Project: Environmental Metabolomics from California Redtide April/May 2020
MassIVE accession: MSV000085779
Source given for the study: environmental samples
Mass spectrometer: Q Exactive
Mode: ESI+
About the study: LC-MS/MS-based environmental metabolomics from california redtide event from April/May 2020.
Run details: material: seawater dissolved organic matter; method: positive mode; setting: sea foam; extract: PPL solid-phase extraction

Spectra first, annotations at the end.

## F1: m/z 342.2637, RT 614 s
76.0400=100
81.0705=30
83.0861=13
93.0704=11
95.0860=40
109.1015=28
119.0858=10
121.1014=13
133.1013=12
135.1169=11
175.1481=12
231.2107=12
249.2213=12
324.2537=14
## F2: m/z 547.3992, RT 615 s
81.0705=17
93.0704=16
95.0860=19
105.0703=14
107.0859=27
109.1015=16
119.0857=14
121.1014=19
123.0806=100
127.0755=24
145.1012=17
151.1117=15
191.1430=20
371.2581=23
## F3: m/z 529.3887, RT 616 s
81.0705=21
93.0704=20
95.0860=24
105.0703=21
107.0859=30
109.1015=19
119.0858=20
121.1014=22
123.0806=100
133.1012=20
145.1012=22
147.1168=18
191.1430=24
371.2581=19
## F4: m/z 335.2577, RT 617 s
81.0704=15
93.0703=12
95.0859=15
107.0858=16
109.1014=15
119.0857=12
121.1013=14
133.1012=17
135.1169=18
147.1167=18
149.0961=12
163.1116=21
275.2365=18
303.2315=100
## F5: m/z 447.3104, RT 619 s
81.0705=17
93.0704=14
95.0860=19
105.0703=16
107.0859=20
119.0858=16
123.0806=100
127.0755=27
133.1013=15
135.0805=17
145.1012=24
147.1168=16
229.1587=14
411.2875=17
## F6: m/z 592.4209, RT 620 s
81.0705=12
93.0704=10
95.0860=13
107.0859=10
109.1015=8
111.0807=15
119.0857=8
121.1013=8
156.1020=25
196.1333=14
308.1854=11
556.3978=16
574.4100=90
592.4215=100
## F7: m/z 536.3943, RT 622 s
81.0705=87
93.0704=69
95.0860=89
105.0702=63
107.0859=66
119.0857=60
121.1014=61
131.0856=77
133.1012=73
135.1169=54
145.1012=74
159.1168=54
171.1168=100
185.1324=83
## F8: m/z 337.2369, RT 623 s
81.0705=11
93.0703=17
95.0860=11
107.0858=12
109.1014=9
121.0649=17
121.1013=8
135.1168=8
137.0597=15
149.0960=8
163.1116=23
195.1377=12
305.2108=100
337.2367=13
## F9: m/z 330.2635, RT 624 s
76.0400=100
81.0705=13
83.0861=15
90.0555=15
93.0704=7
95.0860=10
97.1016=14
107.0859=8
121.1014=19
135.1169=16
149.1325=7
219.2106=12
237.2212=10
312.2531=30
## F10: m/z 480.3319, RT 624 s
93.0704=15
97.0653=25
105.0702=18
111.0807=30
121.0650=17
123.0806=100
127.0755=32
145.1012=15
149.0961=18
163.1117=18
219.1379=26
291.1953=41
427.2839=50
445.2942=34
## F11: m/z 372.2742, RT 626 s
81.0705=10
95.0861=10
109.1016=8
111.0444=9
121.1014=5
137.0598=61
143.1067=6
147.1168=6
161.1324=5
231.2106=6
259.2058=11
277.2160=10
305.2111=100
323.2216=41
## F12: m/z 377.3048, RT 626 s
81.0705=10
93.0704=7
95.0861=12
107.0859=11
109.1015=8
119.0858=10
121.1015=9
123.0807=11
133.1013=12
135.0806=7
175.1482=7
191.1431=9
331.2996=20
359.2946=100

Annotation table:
F1 (342.2637): Composition C19H36NO4+; not identified further. Class: Carboxylic acids and derivatives.
F2 (547.3992): Composition C33H55O6+; not identified further.
F3 (529.3887): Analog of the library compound (CC(C(O)C=CC(C)(C)O)C1CCC2(C)C3C(=O)C=C4C(CCC(O)C4(C)C)C3(C)CCC12C); mass difference +56.0262, +C3H4O. That gives C33H52O5 ([M+H]+). The link is tentative.
F4 (335.2577): C21H35O3+; most likely C21H34O3 as [M+H]+. No structure assigned.
F5 (447.3104): Fragment formulas: 127.0755 C7H11O2+, 107.0859 C8H11+, 95.0860 C7H11+. Composition C27H43O5+; not identified further.
F6 (592.4209): Peaks explained: 574.4100 C34H56NO6+, 196.1333 C11H18NO2+, 156.1020 C8H14NO2+, 111.0807 C7H11O+, 95.0860 C7H11+, 81.0705 C6H9+. Ion formula probably C34H58NO7+.
F7 (536.3943): Composition C31H54NO6+; not identified further.
F8 (337.2369): Composition C20H33O4+; not identified further.
F9 (330.2635): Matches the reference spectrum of 3-hydroxyhexadecanoyl glycine. Formula C18H35NO4, ion [M+H]+, structure C(C)CCCCCCCCCCCC(O)CC(=O)NCC(=O)O. Chain isomers are possible. Belongs to Organic acids and derivatives / Carboxylic acids and derivatives.
F10 (480.3319): Composition C27H46NO6+; not identified further.
F11 (372.2742): C20H38NO5+; most likely C20H34O5 as [M+NH4]+. No structure assigned.
Chance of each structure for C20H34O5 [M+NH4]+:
8% COC(=O)CCCCCCCCCCCCC1(O)OC(=O)C(C)=C1C
7% COC1(CCCCCCCCCCCCC(=O)O)OC(=O)C(C)=C1C (in silico)
85% other
F12 (377.3048): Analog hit: FA 18:2;O3 | [M+H-2H2O]+ | delta +84.0939 | +C6H12. Ion formula C24H41O3+. Probably C6H12 more (longer chain); the site is not known. Treat the relationship as a lead only.
